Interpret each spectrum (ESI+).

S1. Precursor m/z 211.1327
data = [(85.065,66,"C5H9O+"),(93.070,33,"C7H9+"),(99.044,100,"C5H7O2+"),(105.070,38,"C8H9+"),(107.085,36,"C8H11+"),(109.065,41,"C7H9O+"),(113.060,33,"C6H9O2+ (C6H10O lost)"),(119.085,29,"C9H11+ (C3H8O3 lost)"),(125.096,43),(133.101,55,"C10H13+ (C2H6O3 lost)"),(135.117,35,"C10H15+ (C2H4O3 lost)"),(153.091,82,"C9H13O2+ (C3H6O lost)"),(175.112,34,"C12H15O+ (2 H2O lost)"),(193.122,44,"C12H17O2+ (H2O lost)")]
Result: Composition C12H19O3+; not identified further. It comes off at 4.1 min.

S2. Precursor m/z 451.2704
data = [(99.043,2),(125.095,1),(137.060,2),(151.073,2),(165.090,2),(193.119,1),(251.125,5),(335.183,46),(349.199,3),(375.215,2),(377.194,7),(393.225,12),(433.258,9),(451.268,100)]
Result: Unknown. It comes off at 4.0 min.

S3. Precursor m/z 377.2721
data = [(93.070,20,"C7H9+"),(95.085,20,"C7H11+"),(99.044,25,"C5H7O2+"),(107.086,30,"C8H11+"),(109.065,16,"C7H9O+"),(119.085,18,"C9H11+"),(121.101,21),(123.080,20,"C8H11O+"),(125.096,100),(127.112,24,"C8H15O+"),(133.101,21,"C10H13+"),(147.117,19,"C11H15+"),(149.096,20,"C10H13O+"),(359.258,20)]
Result: Best formula C20H40O4S as [M+H]+; not identified further. It comes off at 4.1 min.

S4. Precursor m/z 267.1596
data = [(95.086,29,"C7H11+"),(107.085,33,"C8H11+"),(109.065,29,"C7H9O+"),(111.080,29,"C7H11O+"),(119.086,30,"C9H11+"),(121.101,32),(123.080,45,"C8H11O+"),(127.112,43,"C8H15O+"),(139.112,47,"C9H15O+"),(149.096,30,"C10H13O+"),(163.112,35,"C11H15O+"),(209.117,100,"C12H17O3+ (C3H6O lost)"),(249.149,40,"C15H21O3+ (H2O lost)"),(267.158,63,"C15H23O4+ (precursor)")]
Result: Composition C15H23O4+; not identified further. It comes off at 4.1 min.

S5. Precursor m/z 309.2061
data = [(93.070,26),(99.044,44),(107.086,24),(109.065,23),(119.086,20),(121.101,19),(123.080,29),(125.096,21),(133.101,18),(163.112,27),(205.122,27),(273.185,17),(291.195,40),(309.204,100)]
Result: Not annotated. It comes off at 4.0 min.

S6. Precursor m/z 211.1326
data = [(81.070,29,"C6H9+"),(93.070,32,"C7H9+"),(95.086,29,"C7H11+"),(99.044,100,"C5H7O2+"),(105.070,30,"C8H9+"),(107.086,33,"C8H11+"),(109.065,34,"C7H9O+"),(119.086,29,"C9H11+ (C3H8O3 lost)"),(125.096,94),(133.101,47,"C10H13+ (C2H6O3 lost)"),(135.117,48,"C10H15+ (C2H4O3 lost)"),(153.091,67,"C9H13O2+ (C3H6O lost)"),(179.070,44),(193.122,38,"C12H17O2+ (H2O lost)")]
Result: Composition C12H19O3+; not identified further. It comes off at 4.0 min.

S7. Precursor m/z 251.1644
data = [(85.065,43,"C5H9O+"),(93.070,59,"C7H9+"),(95.085,38,"C7H11+"),(107.086,52,"C8H11+"),(109.065,44,"C7H9O+"),(111.080,53,"C7H11O+"),(123.080,60,"C8H11O+"),(133.101,51,"C10H13+"),(135.080,33),(147.117,35,"C11H15+"),(169.122,52,"C10H17O2+ (C5H6O lost)"),(175.112,56,"C12H15O+ (C3H8O2 lost)"),(233.154,53,"C15H21O2+ (H2O lost)"),(251.164,100,"C15H23O3+ (precursor)")]
Result: Composition C15H23O3+; not identified further. It comes off at 4.0 min.

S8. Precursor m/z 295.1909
data = [(81.070,45,"C6H9+"),(93.070,75,"C7H9+"),(95.049,39,"C6H7O+"),(95.085,49,"C7H11+"),(99.044,100,"C5H7O2+"),(99.080,43,"C6H11O+"),(107.086,56,"C8H11+"),(109.065,56,"C7H9O+"),(125.096,78),(127.075,73,"C7H11O2+"),(153.091,69,"C9H13O2+"),(167.107,52,"C10H15O2+"),(277.180,51,"C17H25O3+ (H2O lost)"),(295.189,74,"C17H27O4+ (precursor)")]
Result: C17H27O4+; most likely C17H26O4 as [M+H]+. No structure assigned. It comes off at 4.1 min.

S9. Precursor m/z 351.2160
data = [(93.070,27,"C7H9+"),(99.044,55,"C5H7O2+"),(101.060,66,"C5H9O2+"),(107.086,31,"C8H11+"),(123.080,29,"C8H11O+"),(125.096,53),(149.096,35,"C10H13O+"),(167.107,28,"C10H15O2+"),(183.102,38,"C10H15O3+"),(209.117,41,"C12H17O3+"),(293.175,28,"C17H25O4+ (C3H6O lost)"),(315.195,27,"C20H27O3+ (2 H2O lost)"),(333.206,45,"C20H29O4+ (H2O lost)"),(351.215,100,"C20H31O5+ (precursor)")]
Result: Composition C20H31O5+; not identified further. It comes off at 4.0 min.

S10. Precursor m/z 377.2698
data = [(93.070,32,"C7H9+"),(95.086,31,"C7H11+"),(99.044,44,"C5H7O2+"),(107.086,47,"C8H11+"),(109.065,28,"C7H9O+"),(109.101,28,"C8H13+"),(119.086,29,"C9H11+"),(121.101,29),(125.096,100),(127.112,77,"C8H15O+"),(133.101,33,"C10H13+"),(149.096,29,"C10H13O+"),(155.107,34,"C9H15O2+"),(189.127,29,"C13H17O+")]
Result: Best ion formula, uncertain: C23H37O4+. Another ion of the same compound would help confirm this. It comes off at 4.1 min.

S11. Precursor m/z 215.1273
data = [(81.070,13,"C6H9+"),(95.085,40,"C7H11+"),(105.070,31,"C8H9+"),(123.080,100,"C8H11O+ (C3H8O3 lost)"),(133.101,14,"C10H13+ (CH6O4 lost)"),(145.102,13),(151.075,81,"C9H11O2+ (C2H8O2 lost)"),(157.101,33),(159.117,26),(169.101,11),(173.096,18),(173.132,14),(197.132,21),(215.127,18,"C11H19O4+ (precursor)")]
Result: C11H19O4+; most likely C11H18O4 as [M+H]+. No structure assigned. It comes off at 4.1 min.

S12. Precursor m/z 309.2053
data = [(93.070,12,"C7H9+"),(95.086,11,"C7H11+"),(99.044,45,"C5H7O2+"),(107.086,12,"C8H11+"),(109.065,23,"C7H9O+"),(123.080,16,"C8H11O+"),(127.112,33,"C8H15O+"),(155.107,11,"C9H15O2+"),(163.112,22,"C11H15O+"),(187.112,13),(205.122,100,"C13H17O2+"),(223.133,44,"C13H19O3+ (C5H10O lost)"),(291.195,42,"C18H27O3+ (H2O lost)"),(309.205,32,"C18H29O4+ (precursor)")]
Result: Composition C18H29O4+; not identified further. It comes off at 4.1 min.

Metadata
Organism listed for the study: Homo sapiens
Acquired on: Q Exactive
Extract: ethanol
Material: surface swab
Setting: house
Data set: Homechem LCMS data
Accession: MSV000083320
